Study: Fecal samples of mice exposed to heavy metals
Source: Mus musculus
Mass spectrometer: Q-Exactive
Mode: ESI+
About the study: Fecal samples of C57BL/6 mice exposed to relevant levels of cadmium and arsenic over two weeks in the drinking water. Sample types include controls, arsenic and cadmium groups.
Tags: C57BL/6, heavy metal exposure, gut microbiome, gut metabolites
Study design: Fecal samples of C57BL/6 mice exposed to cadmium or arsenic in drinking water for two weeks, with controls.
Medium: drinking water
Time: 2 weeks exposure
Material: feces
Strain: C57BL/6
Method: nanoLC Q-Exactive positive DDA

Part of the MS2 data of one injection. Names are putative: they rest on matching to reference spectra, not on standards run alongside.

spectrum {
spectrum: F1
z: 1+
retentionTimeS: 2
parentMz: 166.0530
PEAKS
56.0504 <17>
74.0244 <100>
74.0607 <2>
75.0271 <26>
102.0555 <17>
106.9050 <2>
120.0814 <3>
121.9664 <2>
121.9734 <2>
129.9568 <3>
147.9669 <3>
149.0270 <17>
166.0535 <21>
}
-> Methionine sulfoxide, C5H11NO3S, [M+H]+, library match (level 2). SMILES CS(=O)CCC(N)C(=O)O

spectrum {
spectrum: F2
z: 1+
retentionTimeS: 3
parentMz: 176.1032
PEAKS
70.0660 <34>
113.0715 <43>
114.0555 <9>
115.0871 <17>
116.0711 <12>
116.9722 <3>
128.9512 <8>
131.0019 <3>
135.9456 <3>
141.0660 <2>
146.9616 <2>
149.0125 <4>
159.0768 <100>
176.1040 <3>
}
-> Main product ions: 159.0768 C6H11N2O3+, 113.0715 C5H9N2O+, 70.0660 C4H8N+. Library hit: Citrulline; C6H13N3O3; [M+H]+; NC(=O)NCCCC(N)C(=O)O. Isomers are not excluded.

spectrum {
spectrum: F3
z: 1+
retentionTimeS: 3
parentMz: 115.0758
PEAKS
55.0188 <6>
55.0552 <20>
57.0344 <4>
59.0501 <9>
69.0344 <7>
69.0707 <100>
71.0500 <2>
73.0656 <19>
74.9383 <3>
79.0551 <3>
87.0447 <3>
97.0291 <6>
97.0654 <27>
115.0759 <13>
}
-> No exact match. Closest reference: Mevalolactone, CC1(O)CCOC(=O)C1 ([M+H]+ 131.0703), shifted by -15.9949 (-O). Ion C6H11O2+, neutral C6H10O2. Probably one oxygen fewer (a deoxy form); the site is not known. The link is tentative.

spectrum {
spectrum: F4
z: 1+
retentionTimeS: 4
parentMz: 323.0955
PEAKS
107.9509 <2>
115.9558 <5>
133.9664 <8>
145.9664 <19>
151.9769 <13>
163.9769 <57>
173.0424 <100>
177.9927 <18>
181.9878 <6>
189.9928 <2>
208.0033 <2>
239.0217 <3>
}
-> Unassigned.

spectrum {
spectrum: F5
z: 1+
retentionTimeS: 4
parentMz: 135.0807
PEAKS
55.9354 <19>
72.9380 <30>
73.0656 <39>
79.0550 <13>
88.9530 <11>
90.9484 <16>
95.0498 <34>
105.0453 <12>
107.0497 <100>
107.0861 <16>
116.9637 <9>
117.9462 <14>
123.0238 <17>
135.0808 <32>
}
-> Ion formula C9H11O+; adduct and structure open. Confidence 1.00.

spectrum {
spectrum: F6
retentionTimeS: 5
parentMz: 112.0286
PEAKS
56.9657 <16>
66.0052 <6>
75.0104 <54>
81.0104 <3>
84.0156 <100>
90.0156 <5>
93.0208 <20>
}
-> No confident match or formula.

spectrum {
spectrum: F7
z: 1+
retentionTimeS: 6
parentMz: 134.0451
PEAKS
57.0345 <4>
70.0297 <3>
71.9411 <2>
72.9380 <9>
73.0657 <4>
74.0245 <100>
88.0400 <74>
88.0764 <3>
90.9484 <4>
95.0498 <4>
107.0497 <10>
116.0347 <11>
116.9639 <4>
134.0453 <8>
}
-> Peaks explained: 88.0400 C3H6NO2+, 74.0245 C2H4NO2+. C4H7NO4, seen as [M+H]+; assigned to Aspartic acid, NC(CC(=O)O)C(=O)O. Class: Carboxylic acids and derivatives. Confidence 0.94.
Chance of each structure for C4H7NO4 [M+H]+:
- 0.94 Aspartic acid, NC(CC(=O)O)C(=O)O
- 0.06 none of these

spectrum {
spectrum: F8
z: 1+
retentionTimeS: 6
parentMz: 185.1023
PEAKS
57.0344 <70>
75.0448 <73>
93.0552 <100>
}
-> Assigned ions: 93.0552 C3H9O3+, 75.0448 C3H7O2+, 57.0344 C3H5O+. Ion formula C6H17O6+; adduct and structure open. Class: Organooxygen compounds. Confidence 1.00.

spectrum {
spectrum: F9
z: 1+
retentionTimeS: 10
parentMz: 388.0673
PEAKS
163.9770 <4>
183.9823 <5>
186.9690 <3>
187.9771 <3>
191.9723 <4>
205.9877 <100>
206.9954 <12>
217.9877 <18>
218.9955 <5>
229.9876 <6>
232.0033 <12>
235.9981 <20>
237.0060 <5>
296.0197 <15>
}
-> Unassigned.

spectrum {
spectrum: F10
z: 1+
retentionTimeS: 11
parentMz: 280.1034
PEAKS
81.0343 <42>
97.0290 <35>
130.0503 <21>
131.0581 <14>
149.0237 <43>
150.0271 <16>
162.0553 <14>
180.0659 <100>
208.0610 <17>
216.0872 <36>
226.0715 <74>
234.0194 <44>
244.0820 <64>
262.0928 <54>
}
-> Ion C10H18NO8+, likely [M+H]+ of C10H17NO8; structure open. Class: Carboxylic acids and derivatives. Confidence 0.96.
Chance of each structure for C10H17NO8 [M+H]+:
- 0.07 O=C(O)CCC(NCC1(O)OCC(O)C1O)C(=O)O (in silico)
- 0.04 O=C(O)CCC(NCC(=O)C(O)C(O)CO)C(=O)O (in silico)
- 0.04 NC(CCC(=O)O)C(=O)OCC1OC(O)C(O)C1O
- 0.85 none of these

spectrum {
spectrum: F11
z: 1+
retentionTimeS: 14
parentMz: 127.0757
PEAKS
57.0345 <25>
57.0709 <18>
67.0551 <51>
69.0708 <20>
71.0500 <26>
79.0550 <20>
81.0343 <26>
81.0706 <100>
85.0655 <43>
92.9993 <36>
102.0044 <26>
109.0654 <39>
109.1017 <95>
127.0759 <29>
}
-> Ion formula C7H11O2+; adduct and structure open. Confidence 1.00.

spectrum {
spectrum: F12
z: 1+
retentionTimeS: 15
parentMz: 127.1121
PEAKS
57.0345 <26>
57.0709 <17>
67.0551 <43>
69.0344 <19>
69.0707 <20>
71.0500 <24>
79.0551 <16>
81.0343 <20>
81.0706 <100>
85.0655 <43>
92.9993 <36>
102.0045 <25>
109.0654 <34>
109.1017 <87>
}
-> Ion formula C8H15O+; adduct and structure open. Confidence 1.00.
